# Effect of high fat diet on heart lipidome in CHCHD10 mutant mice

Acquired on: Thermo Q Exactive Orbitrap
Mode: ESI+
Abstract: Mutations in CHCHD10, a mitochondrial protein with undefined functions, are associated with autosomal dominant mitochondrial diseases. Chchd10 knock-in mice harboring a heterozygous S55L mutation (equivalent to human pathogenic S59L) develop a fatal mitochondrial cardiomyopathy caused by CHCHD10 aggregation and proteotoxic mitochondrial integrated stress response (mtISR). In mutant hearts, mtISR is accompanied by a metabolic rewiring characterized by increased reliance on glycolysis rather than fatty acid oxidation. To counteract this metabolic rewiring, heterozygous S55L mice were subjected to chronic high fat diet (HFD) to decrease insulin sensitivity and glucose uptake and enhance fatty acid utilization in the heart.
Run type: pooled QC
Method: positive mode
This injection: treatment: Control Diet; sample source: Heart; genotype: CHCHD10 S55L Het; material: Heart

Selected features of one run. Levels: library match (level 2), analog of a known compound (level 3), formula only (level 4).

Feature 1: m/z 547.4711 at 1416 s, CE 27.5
• 55.055:250 C4H7+
• 67.054:548 C5H7+
• 69.070:735 C5H9+
• 81.070:941 C6H9+
• 83.085:797 C6H11+
• 93.070:259 C7H9+
• 95.085:955 C7H11+
• 97.101:628 C7H13+
• 107.085:259 C8H11+
• 109.101:515 C8H13+
• 111.117:277 C8H15+
• 121.101:741 C9H13+
• 123.117:339 C9H15+
• 135.117:648 C10H15+
• 137.132:300 C10H17+
• 149.133:304 C11H17+
• 237.221:310 C16H29O+
• 547.472:999 C35H63O4+ precursor
Interpretation: Ion formula C35H63O4+; adduct and structure open. Likely class: Glycerolipids. Confidence 0.99.

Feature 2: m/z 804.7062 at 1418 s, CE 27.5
• 69.070:239 C5H9+
• 81.070:406 C6H9+
• 83.085:294 C6H11+
• 95.085:440 C7H11+
• 97.101:270 C7H13+
• 109.101:528 C8H13+
• 121.101:349 C9H13+
• 123.117:305 C9H15+
• 135.117:292 C10H15+
• 184.073:192
• 264.268:999 C18H34N+
• 266.283:209 C18H36N+
• 284.294:384 C18H38NO+
• 311.257:302 C19H35O3+
• 522.524:670 C34H68NO2+
• 533.454:367 C34H61O4+
• 548.539:176 C36H70NO2+
• 549.486:295 C35H65O4+
Interpretation: Ion formula C50H94NO6+; adduct and structure open. Likely class: Glycerolipids. Confidence 0.99.

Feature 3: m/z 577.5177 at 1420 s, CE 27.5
• 57.070:708 C4H9+
• 67.054:336 C5H7+
• 69.070:521 C5H9+
• 71.086:648 C5H11+
• 81.070:719 C6H9+
• 83.085:640 C6H11+
• 85.101:482 C6H13+
• 95.085:999 C7H11+
• 97.101:473 C7H13+
• 109.101:621 C8H13+
• 111.117:218 C8H15+
• 121.101:286 C9H13+
• 123.117:315 C9H15+
• 135.117:267 C10H15+
• 197.081:699 C10H13O4+
• 239.236:192 C16H31O+
• 265.250:198
• 577.517:827 C37H69O4+ precursor
Interpretation: Ion formula C37H69O4+; adduct and structure open. Likely class: Glycerolipids. Confidence 1.00.

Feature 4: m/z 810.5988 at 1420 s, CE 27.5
• 88.112:190 C5H14N+
• 184.073:999
Interpretation: Ion C46H85NO8P+, likely [M+H]+ of C46H84NO8P; structure open. Likely class: Glycerophospholipids. Confidence 0.90.

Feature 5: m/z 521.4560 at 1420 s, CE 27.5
• 57.070:580 C4H9+
• 67.054:318 C5H7+
• 69.070:521 C5H9+
• 71.086:515 C5H11+
• 81.070:585 C6H9+
• 83.085:556 C6H11+
• 85.101:465 C6H13+
• 95.085:999 C7H11+
• 97.101:454 C7H13+
• 102.127:146
• 109.101:583 C8H13+
• 111.117:213 C8H15+
• 121.101:427 C9H13+
• 123.116:343 C9H15+
• 135.117:320 C10H15+
• 197.080:452 C10H13O4+
• 211.205:233 C14H27O+
• 521.455:815 C33H61O4+ precursor
Interpretation: Ion C33H61O4+, likely [M+H-H2O]+ of C33H62O5; structure open. Likely class: Glycerolipids. Confidence 0.92.

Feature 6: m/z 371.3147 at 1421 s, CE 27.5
• 57.070:157 C4H9+ (piece *CCCC)
• 71.086:236 C5H11+
• 101.060:274 C5H9O2+
• 111.044:374 C6H7O2+
• 129.054:999 C6H9O3+
• 147.065:747 C6H11O4+
Interpretation: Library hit: Di(2-ethylhexyl) adipate; C22H42O4; [M+H]+; CCCCC(CC)COC(=O)CCCCC(=O)OCC(CC)CCCC. Belongs to Lipids and lipid-like molecules > Fatty Acyls.

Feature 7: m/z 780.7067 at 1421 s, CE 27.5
• 57.070:264 C4H9+
• 69.070:238 C5H9+
• 71.086:315 C5H11+
• 81.070:434 C6H9+
• 83.085:403 C6H11+
• 95.085:655 C7H11+
• 97.101:378 C7H13+
• 109.101:482 C8H13+
• 111.117:247 C8H15+
• 123.117:283 C9H15+
• 135.117:215 C10H15+
• 197.080:396 C10H13O4+
• 481.425:266 C30H57O4+
• 507.440:367 C32H59O4+
• 509.456:999 C32H61O4+
• 521.455:539 C33H61O4+
• 535.470:494 C34H63O4+
• 549.488:269 C35H65O4+
Interpretation: Ion formula C48H94NO6+; adduct and structure open. Likely class: Glycerolipids. Confidence 1.00.

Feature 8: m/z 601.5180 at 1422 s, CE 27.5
• 55.055:149 C4H7+
• 67.054:614 C5H7+
• 69.070:474 C5H9+
• 79.054:144 C6H7+
• 81.070:977 C6H9+
• 83.085:451 C6H11+
• 93.070:246 C7H9+
• 95.085:999 C7H11+
• 97.101:352 C7H13+
• 107.085:184 C8H11+
• 109.101:554 C8H13+
• 111.117:152 C8H15+
• 121.101:353 C9H13+
• 123.117:308 C9H15+
• 135.116:260 C10H15+
• 149.132:146 C11H17+
• 265.252:165 C18H33O+
• 601.517:604 C39H69O4+ precursor
Interpretation: Ion formula C39H69O4+; adduct and structure open. Likely class: Glycerolipids. Confidence 0.99.

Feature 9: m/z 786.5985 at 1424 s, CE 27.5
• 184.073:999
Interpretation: Ion formula C44H85NO8P+; adduct and structure open. Likely class: Glycerophospholipids. Confidence 1.00.

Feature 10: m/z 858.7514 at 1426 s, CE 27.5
• 67.054:486 C5H7+
• 69.070:467 C5H9+
• 81.070:877 C6H9+
• 83.085:472 C6H11+
• 95.085:922 C7H11+
• 97.101:480 C7H13+
• 109.101:999 C8H13+
• 111.116:247 C8H15+
• 121.101:455 C9H13+
• 123.117:452 C9H15+
• 135.117:475 C10H15+
• 163.148:341 C12H19+
• 339.289:418 C21H39O3+
• 559.471:377 C36H63O4+
• 561.486:915 C36H65O4+
• 573.486:599 C37H65O4+
• 587.503:678 C38H67O4+
• 603.534:542 C39H71O4+
Interpretation: [M+NH4]+ of TG 51:4, C54H96O6 (rule-based lipid annotation).

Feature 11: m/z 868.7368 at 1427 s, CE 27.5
• 57.070:493 C4H9+
• 67.054:346 C5H7+
• 69.070:213 C5H9+
• 71.086:503 C5H11+
• 81.070:501 C6H9+
• 83.085:268 C6H11+
• 85.101:339 C6H13+
• 91.054:214 C7H7+
• 95.085:667 C7H11+
• 109.101:472 C8H13+
• 119.085:232 C9H11+
• 121.101:213 C9H13+
• 123.117:232 C9H15+
• 131.085:215 C10H11+
• 239.237:193 C16H31O+
• 523.471:999 C33H63O4+
• 595.470:230 C39H63O4+
• 623.501:220 C41H67O4+
Interpretation: Level 3: TG 52:6 | C55H94O6 | [M+NH4]+.

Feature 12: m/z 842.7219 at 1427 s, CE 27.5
• 57.070:498 C4H9+
• 67.054:721 C5H7+
• 69.070:438 C5H9+
• 71.085:356 C5H11+
• 81.070:999 C6H9+
• 83.085:575 C6H11+
• 85.101:348 C6H13+
• 95.085:987 C7H11+
• 97.101:417 C7H13+
• 107.085:379 C8H11+
• 109.101:976 C8H13+
• 119.085:433 C9H11+
• 121.101:634 C9H13+
• 123.117:625 C9H15+
• 133.101:406 C10H13+
• 184.073:427
• 203.179:416 C15H23+
• 521.457:661 C33H61O4+
Interpretation: Level 4: C53H96NO6+.

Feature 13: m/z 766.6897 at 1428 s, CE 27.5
• 57.070:393 C4H9+
• 71.086:457 C5H11+
• 81.070:460 C6H9+
• 83.085:375 C6H11+
• 85.101:370 C6H13+
• 95.085:570 C7H11+
• 97.101:349 C7H13+
• 102.127:318
• 109.101:464 C8H13+
• 123.117:242 C9H15+
• 211.205:246 C14H27O+
• 467.408:347 C29H55O4+
• 493.424:999 C31H57O4+
• 495.440:641 C31H59O4+
• 521.455:779 C33H61O4+
• 523.470:308 C33H63O4+
• 549.486:339 C35H65O4+
• 577.516:305 C37H69O4+
Interpretation: Ion formula C47H92NO6+; adduct and structure open. Likely class: Glycerolipids. Confidence 1.00.

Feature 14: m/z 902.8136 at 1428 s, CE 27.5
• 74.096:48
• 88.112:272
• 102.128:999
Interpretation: Ion formula C57H108NO6+; adduct and structure open. Likely class: Glycerolipids. Confidence 0.98.

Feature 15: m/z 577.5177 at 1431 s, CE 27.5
• 55.055:140 C4H7+
• 57.070:644 C4H9+
• 67.054:325 C5H7+
• 69.070:446 C5H9+
• 71.086:582 C5H11+
• 81.070:663 C6H9+
• 83.085:636 C6H11+
• 85.101:440 C6H13+
• 95.085:999 C7H11+
• 97.101:444 C7H13+
• 109.101:608 C8H13+
• 111.117:184 C8H15+
• 121.101:230 C9H13+
• 123.117:253 C9H15+
• 135.116:201 C10H15+
• 239.236:165 C16H31O+
• 265.249:171
• 577.517:802 C37H69O4+ precursor
Interpretation: Ion formula C37H69O4+; adduct and structure open. Likely class: Glycerolipids. Confidence 1.00.

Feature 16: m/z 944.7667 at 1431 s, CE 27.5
• 57.070:463 C4H9+
• 67.054:394 C5H7+
• 79.054:330 C6H7+
• 81.070:575 C6H9+
• 83.085:337 C6H11+
• 88.112:509
• 91.054:469 C7H7+
• 93.070:453 C7H9+
• 95.085:845 C7H11+
• 102.128:999
• 105.070:395 C8H9+
• 109.101:390 C8H13+
• 119.085:445 C9H11+
• 121.101:313 C9H13+
• 131.085:298 C10H11+
• 133.101:447 C10H13+
• 203.179:343 C15H23+
• 313.273:487 C19H37O3+
Interpretation: Ion formula C61H102NO6+; adduct and structure open. Likely class: Glycerolipids. Confidence 1.00.

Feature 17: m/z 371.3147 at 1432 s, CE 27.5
• 57.070:150 C4H9+ (piece *CCCC)
• 71.086:231 C5H11+
• 101.060:276 C5H9O2+
• 111.044:361 C6H7O2+
• 129.054:999 C6H9O3+
• 147.065:699 C6H11O4+
Interpretation: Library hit: Di(2-ethylhexyl) adipate; C22H42O4; [M+H]+; CCCCC(CC)COC(=O)CCCCC(=O)OCC(CC)CCCC. Compound class: Lipids and lipid-like molecules > Fatty Acyls.

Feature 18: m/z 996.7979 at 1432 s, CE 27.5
• 57.070:451 C4H9+
• 67.054:648 C5H7+
• 79.054:611 C6H7+
• 81.070:856 C6H9+
• 88.112:618
• 91.054:902 C7H7+
• 93.070:898 C7H9+
• 95.085:999 C7H11+
• 105.070:510 C8H9+
• 107.085:471 C8H11+
• 109.101:613 C8H13+
• 117.070:580 C9H9+
• 119.085:710 C9H11+
• 121.101:559 C9H13+
• 131.085:740 C10H11+
• 133.101:512 C10H13+
• 145.101:419 C11H13+
• 651.534:853 C43H71O4+
Interpretation: Ion formula C65H106NO6+; adduct and structure open. Likely class: Glycerolipids. Confidence 1.00.

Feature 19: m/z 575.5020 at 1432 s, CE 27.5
• 55.055:198 C4H7+
• 57.070:401 C4H9+
• 67.054:488 C5H7+
• 69.070:579 C5H9+
• 71.086:308 C5H11+
• 81.070:924 C6H9+
• 83.085:825 C6H11+
• 85.101:203 C6H13+
• 93.070:226 C7H9+
• 95.085:956 C7H11+
• 97.101:509 C7H13+
• 109.101:592 C8H13+
• 111.117:264 C8H15+
• 121.101:559 C9H13+
• 123.117:266 C9H15+
• 135.117:398 C10H15+
• 149.132:199 C11H17+
• 575.501:999 C37H67O4+ precursor
Interpretation: Ion formula C37H67O4+; adduct and structure open. Confidence 0.99.

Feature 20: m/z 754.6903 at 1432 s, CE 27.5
• 57.070:426 C4H9+
• 71.086:431 C5H11+
• 81.070:284 C6H9+
• 83.085:184 C6H11+
• 85.101:274 C6H13+
• 88.112:213
• 95.085:519 C7H11+
• 97.101:194 C7H13+
• 102.127:171
• 109.101:367 C8H13+
• 111.117:154 C8H15+
• 123.117:224 C9H15+
• 211.205:223 C14H27O+
• 481.425:556 C30H57O4+
• 495.439:630 C31H59O4+
• 509.455:999 C32H61O4+
• 523.472:228 C33H63O4+
• 537.486:263 C34H65O4+
Interpretation: Ion formula C46H92NO6+; adduct and structure open. Likely class: Glycerolipids. Confidence 1.00.

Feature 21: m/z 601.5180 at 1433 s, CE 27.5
• 55.055:166 C4H7+
• 67.054:609 C5H7+
• 69.070:460 C5H9+
• 79.054:153 C6H7+
• 81.070:933 C6H9+
• 83.085:452 C6H11+
• 93.070:273 C7H9+
• 95.085:999 C7H11+
• 97.101:342 C7H13+
• 107.085:208 C8H11+
• 109.101:539 C8H13+
• 111.117:143 C8H15+
• 121.101:372 C9H13+
• 123.117:302 C9H15+
• 135.117:365 C10H15+
• 137.132:143 C10H17+
• 149.132:190 C11H17+
• 601.518:713 C39H69O4+ precursor
Interpretation: Ion formula C39H69O4+; adduct and structure open. Likely class: Glycerolipids. Confidence 0.99.

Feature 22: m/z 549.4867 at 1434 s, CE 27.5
• 57.070:668 C4H9+
• 67.054:373 C5H7+
• 69.070:581 C5H9+
• 71.086:647 C5H11+
• 81.070:799 C6H9+
• 83.085:677 C6H11+
• 85.101:477 C6H13+
• 95.085:999 C7H11+
• 97.101:513 C7H13+
• 109.101:556 C8H13+
• 111.117:203 C8H15+
• 121.101:354 C9H13+
• 123.117:357 C9H15+
• 135.117:339 C10H15+
• 137.132:201 C10H17+
• 149.132:146 C11H17+
• 237.221:187 C16H29O+
• 549.486:944 C35H65O4+ precursor
Interpretation: Ion formula C35H65O4+; adduct and structure open. Likely class: Glycerolipids. Confidence 1.00.

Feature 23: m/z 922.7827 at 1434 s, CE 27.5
• 67.054:624 C5H7+
• 69.070:421 C5H9+
• 81.070:999 C6H9+
• 83.085:393 C6H11+
• 91.054:386 C7H7+
• 93.070:442 C7H9+
• 95.085:955 C7H11+
• 105.070:325 C8H9+
• 107.085:344 C8H11+
• 109.101:494 C8H13+
• 119.085:390 C9H11+
• 121.101:539 C9H13+
• 123.117:331 C9H15+
• 133.101:394 C10H13+
• 203.179:393 C15H23+
• 337.273:346 C21H37O3+
• 339.289:369 C21H39O3+
• 601.518:735 C39H69O4+
Interpretation: Lipid: TG 56:7 (C59H100O6, [M+NH4]+). Only the total of carbons and double bonds is known.

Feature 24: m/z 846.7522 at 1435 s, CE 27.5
• 67.054:245 C5H7+
• 69.070:305 C5H9+
• 81.070:488 C6H9+
• 83.085:385 C6H11+
• 95.085:488 C7H11+
• 97.101:290 C7H13+
• 109.101:271 C8H13+
• 111.117:203 C8H15+
• 121.101:356 C9H13+
• 123.116:208 C9H15+
• 135.117:274 C10H15+
• 237.220:199 C16H29O+
• 548.474:479
• 549.478:521
• 550.489:172
• 575.500:299
• 576.505:829
• 577.509:999
Interpretation: Lipid: TG 50:3 (C53H96O6, [M+NH4]+).

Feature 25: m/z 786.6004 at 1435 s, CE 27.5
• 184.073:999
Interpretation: Ion formula C44H85NO8P+; adduct and structure open. Likely class: Glycerophospholipids. Confidence 1.00.

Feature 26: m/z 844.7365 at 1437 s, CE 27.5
• 57.070:408 C4H9+
• 67.054:388 C5H7+
• 69.070:334 C5H9+
• 71.086:425 C5H11+
• 81.070:792 C6H9+
• 83.085:491 C6H11+
• 95.085:999 C7H11+
• 97.101:400 C7H13+
• 109.101:577 C8H13+
• 121.101:499 C9H13+
• 123.117:419 C9H15+
• 135.116:407 C10H15+
• 523.471:607 C33H63O4+
• 545.457:330 C35H61O4+
• 547.471:563 C35H63O4+
• 571.472:460 C37H63O4+
• 573.486:619 C37H65O4+
• 577.517:332 C37H69O4+
Interpretation: Lipid: TG 50:4 (C53H94O6, [M+NH4]+).

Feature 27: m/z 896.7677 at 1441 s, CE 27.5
• 57.070:670 C4H9+
• 67.054:578 C5H7+
• 69.070:392 C5H9+
• 71.086:559 C5H11+
• 81.070:888 C6H9+
• 83.085:529 C6H11+
• 85.101:469 C6H13+
• 95.085:999 C7H11+
• 97.101:391 C7H13+
• 109.101:705 C8H13+
• 119.085:363 C9H11+
• 121.101:446 C9H13+
• 123.116:390 C9H15+
• 131.085:338 C10H11+
• 313.274:411 C19H37O3+
• 551.502:581 C35H67O4+
• 575.502:559 C37H67O4+
• 623.504:383 C41H67O4+
Interpretation: Lipid: TG 54:6 (C57H98O6, [M+NH4]+).

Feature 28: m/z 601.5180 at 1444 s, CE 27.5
• 55.055:150 C4H7+
• 57.070:153 C4H9+
• 67.054:690 C5H7+
• 69.070:535 C5H9+
• 81.070:982 C6H9+
• 83.085:475 C6H11+
• 93.070:251 C7H9+
• 95.085:999 C7H11+
• 97.101:322 C7H13+
• 107.085:194 C8H11+
• 109.101:530 C8H13+
• 111.117:177 C8H15+
• 121.101:438 C9H13+
• 123.117:324 C9H15+
• 135.117:343 C10H15+
• 137.132:156 C10H17+
• 149.132:164 C11H17+
• 601.517:759 C39H69O4+ precursor
Interpretation: Ion formula C39H69O4+; adduct and structure open. Likely class: Glycerolipids. Confidence 0.99.

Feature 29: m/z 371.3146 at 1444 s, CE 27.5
• 57.070:162 C4H9+ (piece *CCCC)
• 71.086:241 C5H11+
• 101.060:273 C5H9O2+
• 111.044:359 C6H7O2+
• 129.054:999 C6H9O3+
• 147.065:691 C6H11O4+
Interpretation: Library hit: Di(2-ethylhexyl) adipate; C22H42O4; [M+H]+; CCCCC(CC)COC(=O)CCCCC(=O)OCC(CC)CCCC. Compound class: Fatty Acyls.
